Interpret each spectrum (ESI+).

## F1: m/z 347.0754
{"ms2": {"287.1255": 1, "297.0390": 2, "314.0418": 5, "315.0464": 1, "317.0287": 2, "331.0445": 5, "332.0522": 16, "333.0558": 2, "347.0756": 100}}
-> The ion is C17H15O8+. Class: Flavonoids. (p = 1.00). tR 5.9 min.
Peaks: 297.0390 C16H9O6+ (loss of CH6O2) | 314.0418 C16H10O7+• | 317.0287 C15H9O8+ (loss of C2H6) | 331.0445 C16H11O8+ (loss of CH4) | 332.0522 C16H12O8+• | 347.0756 C17H15O8+ (precursor)

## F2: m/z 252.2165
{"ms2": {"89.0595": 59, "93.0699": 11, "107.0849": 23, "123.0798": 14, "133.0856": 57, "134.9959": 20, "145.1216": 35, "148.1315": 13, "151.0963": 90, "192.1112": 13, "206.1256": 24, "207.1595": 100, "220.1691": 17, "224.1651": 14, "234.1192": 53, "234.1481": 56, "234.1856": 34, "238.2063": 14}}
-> Likely formula C12H26O4 ([M+NH4]+, ion C12H30NO4+). Class: Organooxygen compounds. (p = 0.92). tR 4.8 min.
Peaks: 89.0595 C4H9O2+ | 93.0699 C7H9+ | 107.0849 C8H11+ | 123.0798 C8H11O+ | 133.0856 C6H13O3+ | 151.0963 C6H15O4+ | 207.1595 C10H23O4+ (loss of C2H7N)

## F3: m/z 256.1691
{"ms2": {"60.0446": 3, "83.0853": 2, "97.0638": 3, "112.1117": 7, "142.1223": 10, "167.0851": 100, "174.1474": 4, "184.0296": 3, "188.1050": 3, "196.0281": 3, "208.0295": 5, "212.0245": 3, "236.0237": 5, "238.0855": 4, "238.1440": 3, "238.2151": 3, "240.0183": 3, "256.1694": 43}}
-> The ion is C17H22NO+. Class: Benzene and substituted derivatives. (p = 0.99). tR 5.6 min.
Peaks: 112.1117 C7H14N+ | 142.1223 C8H16NO+ | 167.0851 C13H11+ (loss of C4H11NO) | 256.1694 C17H22NO+ (precursor)

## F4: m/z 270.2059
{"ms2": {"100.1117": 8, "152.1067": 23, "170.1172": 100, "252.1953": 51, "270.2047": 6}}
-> Likely formula C15H27NO3 ([M+H]+, ion C15H28NO3+). (p = 0.98). tR 6.6 min.
Peaks: 100.1117 C6H14N+ | 152.1067 C9H14NO+ | 170.1172 C9H16NO2+ | 252.1953 C15H26NO2+ (loss of H2O) | 270.2047 C15H28NO3+ (precursor)

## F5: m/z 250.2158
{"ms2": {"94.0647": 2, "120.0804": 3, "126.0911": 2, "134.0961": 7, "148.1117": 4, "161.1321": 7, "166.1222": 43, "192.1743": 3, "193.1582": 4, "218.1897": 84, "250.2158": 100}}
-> Likely formula C16H27NO ([M+H]+, ion C16H28NO+). (p = 0.83). tR 6.3 min.
Peaks: 134.0961 C9H12N+ | 148.1117 C10H14N+ | 161.1321 C12H17+ (loss of C4H11NO) | 166.1222 C10H16NO+ (loss of C6H12) | 193.1582 C13H21O+ (loss of C3H7N) | 218.1897 C15H24N+ (loss of CH4O) | 250.2158 C16H28NO+ (precursor)

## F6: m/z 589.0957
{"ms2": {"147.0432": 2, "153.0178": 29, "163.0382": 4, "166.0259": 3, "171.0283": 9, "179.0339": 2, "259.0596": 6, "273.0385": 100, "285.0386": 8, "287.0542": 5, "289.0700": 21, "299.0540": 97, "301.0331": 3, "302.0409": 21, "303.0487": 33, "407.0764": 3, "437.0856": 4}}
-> The ion is C30H21O13+. (p = 0.95). tR 6.3 min.
Peaks: 153.0178 C7H5O4+ | 171.0283 C7H7O5+ | 259.0596 C14H11O5+ | 273.0385 C14H9O6+ | 285.0386 C15H9O6+ | 287.0542 C15H11O6+ | 289.0700 C15H13O6+ | 299.0540 C16H11O6+ | 302.0409 C15H10O7+• | 303.0487 C15H11O7+ | 437.0856 C23H17O9+

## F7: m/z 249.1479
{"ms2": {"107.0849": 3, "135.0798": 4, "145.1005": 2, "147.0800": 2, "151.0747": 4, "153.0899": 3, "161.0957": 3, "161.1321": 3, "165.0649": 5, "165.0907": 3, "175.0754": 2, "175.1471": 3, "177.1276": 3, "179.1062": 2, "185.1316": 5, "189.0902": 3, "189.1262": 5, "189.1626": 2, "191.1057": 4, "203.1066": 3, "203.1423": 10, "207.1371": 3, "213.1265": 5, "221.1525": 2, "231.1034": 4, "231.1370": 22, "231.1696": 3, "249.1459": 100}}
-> Level 3: C15H20O3 | [M+H]+ | Terrecyclic Acid or isomer | C1(C)(C)CC23C(=C)C(=O)CC2C1CCC3C(=O)O. Class: Prenol lipids. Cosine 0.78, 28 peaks. tR 6.4 min.
Peaks: 107.0849 C8H11+ | 145.1005 C11H13+ | 147.0800 C10H11O+ | 151.0747 C9H11O2+ (loss of C6H10O) | 153.0899 C9H13O2+ (loss of C6H8O) | 161.0957 C11H13O+ (loss of C4H8O2) | 161.1321 C12H17+ (loss of C3H4O3) | 165.0907 C10H13O2+ (loss of C5H8O) | 175.0754 C11H11O2+ (loss of C4H10O) | 175.1471 C13H19+ (loss of C2H2O3) | 177.1276 C12H17O+ (loss of C3H4O2) | 185.1316 C14H17+ (loss of CH2O2 + H2O) | 189.1262 C13H17O+ (loss of C2H4O2) | 203.1423 C14H19O+ (loss of CH2O2) | 207.1371 C13H19O2+ (loss of C2H2O) | 213.1265 C15H17O+ (loss of 2 H2O) | 221.1525 C14H21O2+ (loss of CO) | 231.1370 C15H19O2+ (loss of H2O) | 249.1459 C15H21O3+ (precursor)

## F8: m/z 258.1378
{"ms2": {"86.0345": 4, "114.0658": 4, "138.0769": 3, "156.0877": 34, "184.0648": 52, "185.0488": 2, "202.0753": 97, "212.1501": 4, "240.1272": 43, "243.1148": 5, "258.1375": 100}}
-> [M+H]+, C10H19N5OS, CCNc1nc(NC(C)(C)C)nc(S(C)=O)n1, Terbutrynesulfoxide [level 2]. tR 6.1 min.
Peaks: 114.0658 C4H8N3O+ | 138.0769 C5H8N5+ | 156.0877 C5H10N5O+ | 184.0648 C6H10N5S+ (loss of C4H10O) | 185.0488 C6H9N4OS+ (loss of C4H11N) | 202.0753 C6H12N5OS+ (loss of C4H8) | 212.1501 C9H18N5O+ (loss of CH2S) | 240.1272 C10H18N5S+ (loss of H2O) | 258.1375 C10H20N5OS+ (precursor)

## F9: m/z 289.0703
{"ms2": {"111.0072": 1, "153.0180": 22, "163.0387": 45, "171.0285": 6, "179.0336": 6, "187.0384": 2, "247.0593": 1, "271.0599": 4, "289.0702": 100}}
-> [M+H]+, C15H12O6, O=C1CC(c2ccc(O)c(O)c2)Oc2cc(O)cc(O)c21, Eriodictyol [level 2] Alternative with the same formula: O=C1c2cc(O)cc(O)c2OCC1c1ccc(O)c(O)c1. (Flavonoids). tR 5.3 min.
Peaks: 111.0072 C5H3O3+ | 153.0180 C7H5O4+ | 163.0387 C9H7O3+ | 179.0336 C9H7O4+ | 187.0384 C11H7O3+ | 271.0599 C15H11O5+ (loss of H2O) | 289.0702 C15H13O6+ (precursor)

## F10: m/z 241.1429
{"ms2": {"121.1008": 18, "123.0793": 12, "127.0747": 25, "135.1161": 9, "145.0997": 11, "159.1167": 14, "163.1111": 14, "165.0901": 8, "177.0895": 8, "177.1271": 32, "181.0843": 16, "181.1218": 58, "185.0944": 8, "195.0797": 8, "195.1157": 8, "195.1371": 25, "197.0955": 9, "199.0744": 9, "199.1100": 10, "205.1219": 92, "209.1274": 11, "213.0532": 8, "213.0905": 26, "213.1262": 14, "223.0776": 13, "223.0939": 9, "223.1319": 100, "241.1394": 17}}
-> Likely formula C13H20O4 ([M+H]+, ion C13H21O4+). (p = 0.79). tR 5.4 min.
Peaks: 121.1008 C9H13+ | 123.0793 C8H11O+ | 127.0747 C7H11O2+ | 135.1161 C10H15+ | 159.1167 C12H15+ (loss of CH6O4) | 163.1111 C11H15O+ (loss of C2H6O3) | 165.0901 C10H13O2+ (loss of C3H8O2) | 177.1271 C12H17O+ (loss of CH2O2 + H2O) | 181.1218 C11H17O2+ (loss of C2H4O2) | 195.1371 C12H19O2+ (loss of CH2O2) | 205.1219 C13H17O2+ (loss of 2 H2O) | 223.1319 C13H19O3+ (loss of H2O)

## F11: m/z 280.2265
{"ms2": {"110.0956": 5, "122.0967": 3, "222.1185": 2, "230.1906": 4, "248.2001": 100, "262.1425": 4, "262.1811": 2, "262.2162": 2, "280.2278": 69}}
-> Likely formula C17H29NO2 ([M+H]+, ion C17H30NO2+). (p = 0.76). tR 5.4 min.
Peaks: 110.0956 C7H12N+ | 230.1906 C16H24N+ (loss of CH6O2) | 248.2001 C16H26NO+ (loss of CH4O) | 280.2278 C17H30NO2+ (precursor)

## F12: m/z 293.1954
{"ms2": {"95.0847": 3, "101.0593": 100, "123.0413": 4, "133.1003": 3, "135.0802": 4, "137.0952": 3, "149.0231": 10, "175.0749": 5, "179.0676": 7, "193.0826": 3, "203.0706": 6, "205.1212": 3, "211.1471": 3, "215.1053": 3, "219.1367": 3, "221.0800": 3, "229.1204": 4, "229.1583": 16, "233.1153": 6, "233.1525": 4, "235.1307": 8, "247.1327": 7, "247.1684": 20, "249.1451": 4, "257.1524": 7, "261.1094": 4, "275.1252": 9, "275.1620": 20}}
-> The ion is C14H29O6+. (p = 0.98). tR 5.6 min.
Peaks: 101.0593 C5H9O2+

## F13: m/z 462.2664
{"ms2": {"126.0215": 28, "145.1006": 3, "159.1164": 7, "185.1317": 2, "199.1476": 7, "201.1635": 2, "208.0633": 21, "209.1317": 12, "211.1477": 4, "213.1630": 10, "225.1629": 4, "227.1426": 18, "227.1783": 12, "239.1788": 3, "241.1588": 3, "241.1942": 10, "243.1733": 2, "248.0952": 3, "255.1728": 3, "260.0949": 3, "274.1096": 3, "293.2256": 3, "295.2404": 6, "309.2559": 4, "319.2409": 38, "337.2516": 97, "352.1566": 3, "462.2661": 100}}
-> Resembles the [M+H-2H2O]+ spectrum of Taurodeoxycholic acid (CC(CCC(=O)NCCS(=O)(=O)O)C1CCC2C3CCC4CC(O)CCC4(C)C3CC(O)C12C, m/z 464.2829); the precursor differs by -H2. Ion formula C26H40NO4S+. The formula is firmer than the structure. tR 6.2 min.
Peaks: 126.0215 C2H8NO3S+ | 145.1006 C11H13+ | 159.1164 C12H15+ | 185.1317 C14H17+ | 199.1476 C15H19+ | 201.1635 C15H21+ | 208.0633 C7H14NO4S+ | 209.1317 C16H17+ | 211.1477 C16H19+ | 213.1630 C16H21+ | 225.1629 C17H21+ | 227.1426 C16H19O+ | 227.1783 C17H23+ | 239.1788 C18H23+ | 241.1588 C17H21O+ | 241.1942 C18H25+ | 243.1733 C17H23O+ | 248.0952 C10H18NO4S+ | 260.0949 C11H18NO4S+ | 319.2409 C24H31+ | 337.2516 C24H33O+ | 462.2661 C26H40NO4S+ (precursor)

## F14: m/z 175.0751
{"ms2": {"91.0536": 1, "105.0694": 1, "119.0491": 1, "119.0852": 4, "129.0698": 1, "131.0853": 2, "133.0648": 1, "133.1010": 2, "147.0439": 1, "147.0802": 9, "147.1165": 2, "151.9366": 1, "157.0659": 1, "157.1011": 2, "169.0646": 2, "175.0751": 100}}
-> The ion is C11H11O2+. (p = 1.00). tR 5.6 min.
Peaks: 91.0536 C7H7+ (loss of C4H4O2) | 105.0694 C8H9+ (loss of C3H2O2) | 119.0491 C8H7O+ (loss of C3H4O) | 119.0852 C9H11+ (loss of C2O2) | 129.0698 C10H9+ (loss of CH2O2) | 131.0853 C10H11+ (loss of CO2) | 133.0648 C9H9O+ (loss of C2H2O) | 147.0439 C9H7O2+ (loss of C2H4) | 147.0802 C10H11O+ (loss of CO) | 175.0751 C11H11O2+ (precursor)

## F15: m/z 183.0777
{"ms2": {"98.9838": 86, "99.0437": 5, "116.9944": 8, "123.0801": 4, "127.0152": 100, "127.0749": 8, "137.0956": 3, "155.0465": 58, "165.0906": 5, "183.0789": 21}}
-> [M+H]+ of C6H15O4P: Triethyl phosphate, CCOP(=O)(OCC)OCC. Class: Organic phosphoric acids and derivatives. (p = 0.96). tR 4.8 min.
Structure candidates for C6H15O4P [M+H]+, most likely first: Triethyl phosphate, CCOP(=O)(OCC)OCC 0.96 | something else 0.04
Peaks: 98.9838 H4O4P+ (loss of C6H12) | 127.0152 C2H8O4P+ (loss of C4H8) | 155.0465 C4H12O4P+ (loss of C2H4) | 183.0789 C6H16O4P+ (precursor)

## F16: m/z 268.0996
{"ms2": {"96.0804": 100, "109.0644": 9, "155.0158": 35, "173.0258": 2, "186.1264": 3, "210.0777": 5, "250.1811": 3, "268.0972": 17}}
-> Likely formula C13H17NO3S ([M+H]+, ion C13H18NO3S+). Class: Benzene and substituted derivatives. (p = 0.95). tR 6.2 min.
Structure candidates, most likely first: 5-cyanopentyl 4-methylbenzenesulfonate, Cc1ccc(S(=O)(=O)OCCCCCC#N)cc1 as [M+H]+ 0.30 | (cyclohexylideneamino) 4-methylbenzenesulfonate, Cc1ccc(S(=O)(=O)ON=C2CCCCC2)cc1 as [M+H]+ 0.07 | 6-[(4-methylphenyl)sulfonylamino]hexanoic acid, Cc1ccc(S(=O)(=O)NCCCCCC(=O)O)cc1 as [M+H-H2O]+ 0.03 | something else 0.60
Peaks: 96.0804 C6H10N+ | 109.0644 C7H9O+ | 155.0158 C7H7O2S+ | 268.0972 C13H18NO3S+ (precursor)

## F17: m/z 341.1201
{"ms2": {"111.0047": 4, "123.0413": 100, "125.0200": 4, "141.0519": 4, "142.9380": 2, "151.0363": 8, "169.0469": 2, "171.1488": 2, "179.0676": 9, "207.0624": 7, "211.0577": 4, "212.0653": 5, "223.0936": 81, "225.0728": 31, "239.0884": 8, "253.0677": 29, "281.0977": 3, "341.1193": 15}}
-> Likely formula C14H22O8 ([M+Na]+, ion C14H22NaO8+). (p = 0.91). tR 5.3 min.
Peaks: 111.0047 C3H4NaO3+ | 123.0413 C5H8NaO2+ | 125.0200 C4H6NaO3+ | 141.0519 C5H10NaO3+ | 151.0363 C6H8NaO3+ | 179.0676 C8H12NaO3+ | 207.0624 C9H12NaO4+ | 223.0936 C10H16NaO4+ | 225.0728 C9H14NaO5+ | 239.0884 C10H16NaO5+ | 253.0677 C10H14NaO6+ (loss of C4H8O2) | 341.1193 C14H22NaO8+ (precursor)

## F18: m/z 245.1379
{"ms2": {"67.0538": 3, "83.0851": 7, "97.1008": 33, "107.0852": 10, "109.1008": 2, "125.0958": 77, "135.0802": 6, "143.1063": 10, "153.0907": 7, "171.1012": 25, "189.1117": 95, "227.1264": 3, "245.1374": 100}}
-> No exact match. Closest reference: Diethyl 2-methyl-3-oxosuccinate, CCOC(=O)C(=O)C(C)C(=O)OCC ([M+H]+ 203.0914), shifted by +42.0470 (+C3H6). Ion C12H21O5+, neutral C12H20O5. Treat the relationship as a lead only. tR 4.3 min.
Peaks: 67.0538 C5H7+ | 83.0851 C6H11+ | 97.1008 C7H13+ | 107.0852 C8H11+ | 109.1008 C8H13+ | 125.0958 C8H13O+ | 135.0802 C9H11O+ | 153.0907 C9H13O2+ (loss of C3H8O3) | 171.1012 C9H15O3+ (loss of C3H6O2) | 189.1117 C9H17O4+ (loss of C3H4O) | 245.1374 C12H21O5+ (precursor)

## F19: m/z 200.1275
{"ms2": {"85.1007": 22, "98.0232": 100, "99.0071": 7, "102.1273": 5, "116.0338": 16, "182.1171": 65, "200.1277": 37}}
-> Likely formula C10H17NO3 ([M+H]+, ion C10H18NO3+). Class: Fatty Acyls. (p = 0.98). tR 6.4 min.
Structure candidates for C10H17NO3 [M+H]+, most likely first: 4-(hexylamino)-4-oxobut-2-enoic acid, CCCCCCNC(=O)C=CC(=O)O 0.13 | 4-(2-ethylbutylamino)-4-oxobut-2-enoic acid, CCC(CC)CNC(=O)C=CC(=O)O 0.03 | something else 0.84
Peaks: 85.1007 C6H13+ | 98.0232 C4H4NO2+ | 99.0071 C4H3O3+ | 102.1273 C6H16N+ (loss of C4H2O3) | 116.0338 C4H6NO3+ (loss of C6H12) | 182.1171 C10H16NO2+ (loss of H2O) | 200.1277 C10H18NO3+ (precursor)

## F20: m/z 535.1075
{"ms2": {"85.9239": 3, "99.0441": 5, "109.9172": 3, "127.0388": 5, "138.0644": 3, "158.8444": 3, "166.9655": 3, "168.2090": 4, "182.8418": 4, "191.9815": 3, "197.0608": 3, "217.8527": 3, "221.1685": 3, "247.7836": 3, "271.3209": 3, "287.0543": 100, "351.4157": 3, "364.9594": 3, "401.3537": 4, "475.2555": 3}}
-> The ion is C24H23O14+. (p = 0.93). tR 4.7 min.
Structure candidates, most likely first: Luteolin 7-O-(6''-malonylglucoside), O=C(O)CC(=O)OCC1OC(Oc2cc(O)c3c(=O)cc(-c4ccc(O)c(O)c4)oc3c2)C(O)C(O)C1O as [M+H]+ 0.08 | O=C(O)CC(=O)OCC1OC(Oc2cc3c(O)cc(O)cc3[o+]c2-c2ccc(O)c(O)c2)C(O)C(O)C1O as [M]+ 0.06 | something else 0.86
Peaks: 99.0441 C5H7O2+ | 127.0388 C6H7O3+ | 287.0543 C15H11O6+

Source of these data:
Source given for the study: environmental samples
Mass spectrometer: LTQ Orbitrap Elite
Run details: material: sea spray aerosol on filter
Data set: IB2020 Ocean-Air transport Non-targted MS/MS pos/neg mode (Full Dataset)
